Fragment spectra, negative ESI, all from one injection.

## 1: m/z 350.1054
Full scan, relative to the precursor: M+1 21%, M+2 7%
[78.9617, 10] / [86.0266, 23]
[96.9719, 7] / [109.0768, 5] [C6H9N2-]
[120.0127, 11] [C3H6NO2S-] / [127.0856, 20]
[128.0362, 100] [C5H6NO3-] / [134.0240, 45] [C7H4NO2-]
[153.0692, 10] [C4H13N2O2S-] / [158.9342, 5]
[171.0796, 59] / [176.9384, 7]
[201.0773, 5] [C9H13O5-] / [221.0591, 16] [C7H13N2O4S-]
Call: C12H20N3O7S-; most likely C12H21N3O7S as [M-H]-. No structure assigned. Class: Carboxylic acids and derivatives. Estimated probability 0.97. RT = 8.0 min

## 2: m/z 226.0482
[78.9579, 100] [O3P-] / [95.9603, 39]
[96.9733, 13] / [122.9864, 3]
[123.9904, 3] / [123.9967, 6]
[152.0087, 3] / [152.0191, 3]
Call: C6H13NO6P-; most likely C6H14NO6P as [M-H]-. No structure assigned. Class: Glycerophospholipids. Estimated probability 0.93. RT = 8.4 min

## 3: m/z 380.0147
[62.9671, 2] / [78.9603, 100] [O3P-]
[96.9718, 37] / [143.0495, 5]
[158.9287, 44] / [176.9382, 7]
[180.9890, 10] / [260.9525, 5]
[264.0190, 2] / [278.9648, 5]
[282.0383, 77] [C8H13NO8P- (H3PO4 lost)] / [283.0397, 2]
[300.0508, 7] [C8H15NO9P- (HPO3 lost)] / [380.0146, 5] [precursor]
Call: Ion formula C8H16NO12P2-; adduct and structure open. Class: Organooxygen compounds. Estimated probability 0.98. RT = 8.3 min

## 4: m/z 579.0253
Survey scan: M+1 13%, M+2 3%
[78.9592, 3] [O3P-] / [111.0196, 6] [C4H3N2O2-]
[158.9253, 7] / [254.9903, 37]
[305.0149, 9] / [323.0256, 64]
[384.9808, 12] / [402.9999, 100]
[579.0239, 69] [precursor]
Call: [M-H]- of Uridine 5'-diphosphoglucuronic acid (C15H22N2O18P2); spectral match. O=C(O)C1OC(OP(=O)(O)OP(=O)(O)OCC2OC(n3ccc(=O)[nH]c3=O)C(O)C2O)C(O)C(O)C1O Regioisomers cannot be ruled out by MS2. Compound class: Pyrimidine nucleotides. RT = 8.0 min

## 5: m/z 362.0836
[71.0152, 21] [C3H3O2-] / [78.9579, 73]
[87.0553, 21] [C3H7N2O-] / [88.0348, 10]
[95.0252, 21] [C4H3N2O-] / [96.0099, 51] [C4H2NO2-]
[96.9733, 66] / [113.0362, 100] [C4H5N2O2-]
[114.0154, 21] / [115.0032, 78] [C4H3O4-]
[131.0492, 67] / [132.0290, 21] [C4H6NO4-]
[168.0331, 21] / [212.0257, 21]
Call: C12H16N3O10-; most likely C12H17N3O10 as [M-H]-. No structure assigned. Estimated probability 0.91. RT = 8.1 min.
Chance of each structure for C12H17N3O10 [M-H]-: Asp-Asp-Asp, NC(CC(=O)O)C(=O)NC(CC(=O)O)C(=O)NC(CC(=O)O)C(=O)O: 46%; none of these: 54%

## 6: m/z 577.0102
[78.9592, 5] [O3P-] / [96.9719, 2]
[111.0210, 7] / [158.9271, 13]
[208.9860, 6] [C5H6O7P-] / [244.9295, 4]
[272.9615, 7] / [305.0173, 13]
[323.0256, 33] / [384.9835, 44]
[402.9942, 100] / [404.0018, 3]
[533.0149, 24] / [577.0070, 80] [precursor]
Call: C15H19N2O18P2-; most likely C15H20N2O18P2 as [M-H]-. No structure assigned. Class: Pyrimidine nucleotides. Estimated probability 0.99. RT = 7.9 min.
Chance of each structure for C15H20N2O18P2 [M-H]-: O=C(O)C1OC(OP(=O)(O)OP(=O)(O)OCC2OC(n3ccc(=O)[nH]c3=O)C(O)C2O)C(O)C(O)C1=O (in silico): 15%; none of these: 85%

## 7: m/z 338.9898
[59.0149, 8] [C2H3O2-] / [62.9694, 8]
[74.0233, 4] / [78.9579, 100] [O3P-]
[96.9706, 70] [H2O4P-] / [122.9880, 4]
[150.9780, 4] / [158.9235, 12]
[168.9908, 4] / [241.0155, 8]
[241.0526, 4] / [260.8621, 4]
Call: C6H13O12P2-; most likely C6H14O12P2 as [M-H]-. No structure assigned. Class: Organooxygen compounds. Estimated probability 0.97. RT = 8.3 min.
Chance of each structure for C6H14O12P2 [M-H]-: Fosfructose, O=P(O)(O)OCC1OC(O)(COP(=O)(O)O)C(O)C1O: 30%; 1,6-di-O-phosphono-fructose, O=C(COP(=O)(O)O)C(O)C(O)C(O)COP(=O)(O)O: 14%; Fructose 2,6-bisphosphate, O=P(O)(O)OCC1OC(CO)(OP(=O)(O)O)C(O)C1O: 13%; none of these: 43%

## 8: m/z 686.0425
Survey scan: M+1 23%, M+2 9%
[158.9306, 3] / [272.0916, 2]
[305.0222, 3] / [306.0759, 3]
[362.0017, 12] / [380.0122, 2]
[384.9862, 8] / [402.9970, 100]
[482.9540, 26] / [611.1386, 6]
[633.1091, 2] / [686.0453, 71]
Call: C17H27N3O20P3-; most likely C17H28N3O20P3 as [M-H]-. No structure assigned. Class: Pyrimidine nucleotides. Estimated probability 0.97. RT = 8.2 min.
Chance of each structure for C17H28N3O20P3 [M-H]-: CC(=O)NC1C(OP(=O)(O)OP(=O)(O)OCC2OC(n3ccc(=O)[nH]c3=O)C(O)C2O)OC(CO)C(O)C1OP(=O)(O)O: 16%; CC(=O)NC1C(OP(=O)(O)OP(=O)(O)OP(=O)(O)OCC2OC(n3ccc(=O)[nH]c3=O)C(O)C2O)OC(CO)C(O)C1O (in silico): 15%; CC(=O)NC1C(OP(=O)(O)OP(=O)(O)OCC2OC(n3ccc(=O)[nH]c3=O)C(O)C2O)OC(COP(=O)(O)O)C(O)C1O: 6%; none of these: 63%

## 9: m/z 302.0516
[110.0239, 100] [C5H4NO2-] / [111.0077, 2]
[128.0361, 9] [C5H6NO3-]
Call: C11H12NO9-; most likely C11H13NO9 as [M-H]-. No structure assigned. Class: Carboxylic acids and derivatives. Estimated probability 0.96. RT = 8.1 min.
Chance of each structure for C11H13NO9 [M-H]-: O=C(O)CCC(C(=O)O)N1C(=O)CC(O)(CC(=O)O)C1=O: 12%; O=C(O)C=C(CC(=O)NC(CCC(=O)O)C(=O)O)C(=O)O (in silico): 11%; none of these: 77%

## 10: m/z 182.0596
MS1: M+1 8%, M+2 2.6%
[62.9604, 2] / [78.9604, 100] [O3P-]
Call: C5H13NO4P-; most likely C5H14NO4P as [M-H]-. No structure assigned. Class: Organic phosphoric acids and derivatives. Estimated probability 0.98. RT = 8.2 min.
Chance of each structure for C5H14NO4P [M-H]-: 2-(propylamino)ethyl dihydrogen phosphate, CCCNCCOP(=O)(O)O (in silico): 7%; Phosphocholine, C[N+](C)(C)CCOP(=O)([O-])O: 6%; none of these: 87%

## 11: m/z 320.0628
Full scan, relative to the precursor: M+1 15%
[86.0265, 5] / [110.0253, 100] [C5H4NO2-]
[111.0077, 7] [C5H3O3-] / [128.0345, 15] [C5H6NO3-]
[146.0482, 2] / [172.0605, 5] [C7H10NO4-]
[196.0598, 2] / [240.0478, 2]
Call: C11H14NO10-; most likely C11H15NO10 as [M-H]-. No structure assigned. Class: Carboxylic acids and derivatives. Estimated probability 1.00. RT = 8.1 min.
Chance of each structure for C11H15NO10 [M-H]-: O=C(O)CCC(NC(=O)CC(O)(CC(=O)O)C(=O)O)C(=O)O: 47%; O=C(O)CCC(NC(=O)C(O)(CC(=O)O)CC(=O)O)C(=O)O: 30%; none of these: 23%

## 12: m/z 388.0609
[78.9592, 51] [O3P-] / [87.0147, 6]
[96.9719, 100] / [97.9749, 9]
[138.9784, 6] / [170.0445, 6] [C7H8NO4-]
[174.9739, 6] / [182.1043, 6] [C6H16NO5-]
[192.9929, 9] / [199.0064, 9]
[199.1115, 6] / [200.1160, 9]
[290.0782, 6] / [290.9716, 38]
Call: C11H19NO12P-; most likely C11H20NO12P as [M-H]-. No structure assigned. Estimated probability 0.91. RT = 8.1 min.
Chance of each structure for C11H20NO12P [M-H]-: 5-N-Acetyl-9-O-phospho-neuraminic acid, CC(=O)NC1C(O)CC(O)(C(=O)O)OC1C(O)C(O)COP(=O)(O)O: 41%; CC(=O)NC1C(O)CC(OP(=O)(O)O)(C(=O)O)OC1C(O)C(O)CO: 9%; CC(=O)NC(C(O)CC(=O)C(=O)O)C(O)C(O)C(O)COP(=O)(O)O: 4%; CC(=O)C1C(O)C(N)C(C(O)C(O)COP(=O)(O)O)OC1(O)C(=O)O: 3%; none of these: 43%

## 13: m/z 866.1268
[402.9855, 2] / [408.0050, 4]
[426.0268, 5] / [766.1205, 3]
[822.1298, 75] [C24H39N7O17P3S- (CO2 lost)] / [823.1252, 8]
[848.1006, 4] / [866.1268, 100] [precursor]
Call: Tentative: Methylmalonyl-CoA (C25H40N7O19P3S, [M-H]-), O(C1C(COP(=O)(O)OP(=O)(O)OCC(C)(C)C(O)C(=O)NCCC(=O)NCCSC(=O)C(C)C(=O)O)OC(n2cnc3c(N)ncnc32)C1O)P(=O)(O)O, or a close isomer. Class: Lipids and lipid-like molecules > Fatty Acyls. RT = 8.0 min

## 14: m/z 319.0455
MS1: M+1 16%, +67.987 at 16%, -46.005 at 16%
[78.9579, 29] [O3P-] / [96.9705, 100] [H2O4P-]
[101.0262, 14] / [120.0127, 2]
[134.0289, 5] / [221.0569, 2]
Call: Ion formula C8H16O11P-; adduct and structure open. Class: Organooxygen compounds. Estimated probability 1.00. RT = 7.9 min

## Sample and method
Organism: Homo sapiens
Acquired on: ABI Sciex 6600 TripleTOF
Strain: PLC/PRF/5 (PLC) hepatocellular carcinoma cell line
Genotype: wild type
Material: Cultured cells
Sample: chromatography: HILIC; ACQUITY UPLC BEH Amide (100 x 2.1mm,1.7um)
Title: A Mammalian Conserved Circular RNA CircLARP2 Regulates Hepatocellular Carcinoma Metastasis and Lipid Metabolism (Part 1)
